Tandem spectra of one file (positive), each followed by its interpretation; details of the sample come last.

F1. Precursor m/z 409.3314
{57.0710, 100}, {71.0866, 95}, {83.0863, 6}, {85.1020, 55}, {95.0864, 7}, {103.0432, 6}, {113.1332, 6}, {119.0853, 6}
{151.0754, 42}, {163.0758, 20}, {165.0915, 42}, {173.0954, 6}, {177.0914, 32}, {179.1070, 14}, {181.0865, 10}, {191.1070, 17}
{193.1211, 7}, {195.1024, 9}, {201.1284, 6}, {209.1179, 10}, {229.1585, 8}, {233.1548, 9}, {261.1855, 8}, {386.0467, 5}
Composition C25H45O4+; not identified further. Another ion of the same compound would help confirm this. Elutes at 1.5 min. CE 30.
Peaks:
57.0710: C4H9+
71.0866: C5H11+
83.0863: C6H11+
85.1020: C6H13+
95.0864: C7H11+
113.1332: C8H17+
119.0853: C9H11+
151.0754: C9H11O2+
163.0758: C10H11O2+
165.0915: C10H13O2+
177.0914: C11H13O2+
179.1070: C11H15O2+
181.0865: C10H13O3+
191.1070: C12H15O2+
195.1024: C11H15O3+
201.1284: C14H17O+
209.1179: C12H17O3+

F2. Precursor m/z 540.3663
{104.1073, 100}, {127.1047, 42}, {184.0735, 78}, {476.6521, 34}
Composition C26H55NO8P+; not identified further. Elutes at 1.5 min. CE 30.
Peaks:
104.1073: C5H14NO+
184.0735: C5H15NO4P+

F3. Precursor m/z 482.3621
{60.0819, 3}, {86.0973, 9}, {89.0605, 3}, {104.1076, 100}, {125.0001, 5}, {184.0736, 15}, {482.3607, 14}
[M+H]+ of LPC O-16:0, C24H52NO6P; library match, given at the level the spectrum supports. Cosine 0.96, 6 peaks. Elutes at 1.6 min. CE 30.
Peaks:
60.0819: C3H10N+
86.0973: C5H12N+
104.1076: C5H14NO+
125.0001: C2H6O4P+
184.0736: C5H15NO4P+
482.3607: precursor

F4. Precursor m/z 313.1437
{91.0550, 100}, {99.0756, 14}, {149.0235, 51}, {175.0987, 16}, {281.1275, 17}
Benzyl butyl phthalate, CCCCOC(=O)c1ccccc1C(=O)OCc1ccccc1 or a close isomer (C19H20O4, [M+H]+). Class: Benzene and substituted derivatives. Elutes at 1.6 min. CE 30.
Peaks:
91.0550: C7H7+
149.0235: C8H5O3+
Ranked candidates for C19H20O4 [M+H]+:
0.92 Benzyl butyl phthalate, CCCCOC(=O)c1ccccc1C(=O)OCc1ccccc1
0.08 other

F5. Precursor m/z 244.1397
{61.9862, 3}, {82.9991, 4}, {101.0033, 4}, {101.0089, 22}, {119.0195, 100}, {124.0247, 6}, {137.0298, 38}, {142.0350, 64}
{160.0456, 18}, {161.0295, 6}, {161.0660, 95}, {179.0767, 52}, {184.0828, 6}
No confident match or formula. Elutes at 1.6 min. CE 30.

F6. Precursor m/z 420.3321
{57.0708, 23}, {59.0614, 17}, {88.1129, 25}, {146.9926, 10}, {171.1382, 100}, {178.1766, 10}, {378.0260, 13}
Composition C22H46NO6+; not identified further. Elutes at 1.7 min. CE 30.
Peaks:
57.0708: C4H9+
171.1382: C10H19O2+

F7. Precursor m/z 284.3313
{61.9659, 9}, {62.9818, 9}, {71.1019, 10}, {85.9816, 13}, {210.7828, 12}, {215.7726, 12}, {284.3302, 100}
Unknown. Elutes at 1.7 min. CE 30.

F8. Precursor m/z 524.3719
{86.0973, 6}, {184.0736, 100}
Composition C26H55NO7P+; not identified further. Elutes at 1.7 min. CE 30.
Peaks:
86.0973: C5H12N+
184.0736: C5H15NO4P+

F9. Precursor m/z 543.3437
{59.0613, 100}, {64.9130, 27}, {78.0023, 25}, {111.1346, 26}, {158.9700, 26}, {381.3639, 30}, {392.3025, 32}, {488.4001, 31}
Unknown. Elutes at 1.7 min. CE 30.

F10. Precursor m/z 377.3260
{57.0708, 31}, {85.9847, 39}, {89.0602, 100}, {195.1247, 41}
Composition C21H45O5+; not identified further. Elutes at 1.7 min. CE 30.
Peaks:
57.0708: C4H9+
195.1247: C8H19O5+
Ranked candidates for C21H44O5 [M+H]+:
0.35 2-[2-[2-(2-tridecoxyethoxy)ethoxy]ethoxy]ethanol, CCCCCCCCCCCCCOCCOCCOCCOCCO
0.10 2-[2-[2-[2-(11-methyldodecoxy)ethoxy]ethoxy]ethoxy]ethanol, CC(C)CCCCCCCCCCOCCOCCOCCOCCO
0.06 2-[2-[2-(2-tridecan-6-yloxyethoxy)ethoxy]ethoxy]ethanol, CCCCCCCC(CCCCC)OCCOCCOCCOCCO
0.04 2-[2-(2-hydroxyethoxy)ethoxy]-1-pentadecoxyethanol, CCCCCCCCCCCCCCCOC(O)COCCOCCO
0.03 3-(2-methoxy-3-tetradecoxypropoxy)propane-1,2-diol, CCCCCCCCCCCCCCOCC(COCC(O)CO)OC
0.42 other

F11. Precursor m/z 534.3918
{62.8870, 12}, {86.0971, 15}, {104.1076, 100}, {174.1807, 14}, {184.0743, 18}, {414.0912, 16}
Composition C28H57NO6P+; not identified further. Class: Glycerophospholipids. Elutes at 1.7 min. CE 30.
Peaks:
86.0971: C5H12N+
104.1076: C5H14NO+
184.0743: C5H15NO4P+

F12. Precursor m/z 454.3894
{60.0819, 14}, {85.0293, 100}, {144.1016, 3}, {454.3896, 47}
Composition C27H52NO4+; not identified further. Class: Fatty Acyls. Elutes at 1.7 min. CE 30.
Peaks:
60.0819: C3H10N+
85.0293: C4H5O2+
454.3896: precursor

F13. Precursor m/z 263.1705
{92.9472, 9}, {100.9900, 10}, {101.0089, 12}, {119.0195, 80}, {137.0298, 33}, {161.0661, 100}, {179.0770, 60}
No confident match or formula. Elutes at 1.7 min. CE 30.

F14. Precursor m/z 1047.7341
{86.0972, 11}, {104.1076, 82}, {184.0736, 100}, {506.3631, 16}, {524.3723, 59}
Composition C52H109N2O14P2+; not identified further. Class: Glycerophospholipids. Elutes at 1.8 min. CE 30.
Peaks:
86.0972: C5H12N+
104.1076: C5H14NO+
184.0736: C5H15NO4P+
506.3631: C26H53NO6P+

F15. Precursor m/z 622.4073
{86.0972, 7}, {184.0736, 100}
Ion C31H61NO9P+, likely [M]+ of C31H61NO9P; structure open. Class: Glycerophospholipids. Elutes at 1.8 min. CE 30.
Peaks:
86.0972: C5H12N+
184.0736: C5H15NO4P+

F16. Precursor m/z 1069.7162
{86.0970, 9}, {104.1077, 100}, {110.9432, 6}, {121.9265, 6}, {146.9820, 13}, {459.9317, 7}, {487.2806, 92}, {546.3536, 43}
Composition C52H108N2NaO14P2+; not identified further. Class: Glycerophospholipids. Elutes at 1.8 min. CE 30.
Peaks:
86.0970: C5H12N+
104.1077: C5H14NO+
146.9820: C2H5NaO4P+

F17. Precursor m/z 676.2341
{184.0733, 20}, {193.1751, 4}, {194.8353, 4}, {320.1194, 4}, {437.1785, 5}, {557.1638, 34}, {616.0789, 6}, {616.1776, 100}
Unknown. Elutes at 1.8 min. CE 30.

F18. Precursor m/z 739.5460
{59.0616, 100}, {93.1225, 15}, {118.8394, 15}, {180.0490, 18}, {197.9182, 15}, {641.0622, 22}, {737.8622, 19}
Unassigned. Elutes at 1.8 min. CE 30.

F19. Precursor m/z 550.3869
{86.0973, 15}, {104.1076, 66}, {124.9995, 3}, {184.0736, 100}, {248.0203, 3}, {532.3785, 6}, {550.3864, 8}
Lipid: LPC 20:1 (C28H56NO7P, [M+H]+). Elutes at 1.8 min. CE 30.
Peaks:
86.0973: C5H12N+
104.1076: C5H14NO+
184.0736: C5H15NO4P+
532.3785: C28H55NO6P+ (H2O lost)
550.3864: precursor

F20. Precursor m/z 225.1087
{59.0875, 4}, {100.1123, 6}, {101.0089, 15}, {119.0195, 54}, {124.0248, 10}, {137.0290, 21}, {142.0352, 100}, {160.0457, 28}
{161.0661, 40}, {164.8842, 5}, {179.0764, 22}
No confident match or formula. Elutes at 1.9 min. CE 30.

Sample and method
Sample origin: Homo sapiens
Acquired on: Thermo Q Exactive Orbitrap
Sample metadata: material: whole blood; extract: methanol; clinical group: healthy control; method: reversed-phase C18, positive mode; chromatography: Reversed phase; Phenomenex Kinetex C18 (30 x 2.1mm,1.7um); sample source: Whole blood
Dataset: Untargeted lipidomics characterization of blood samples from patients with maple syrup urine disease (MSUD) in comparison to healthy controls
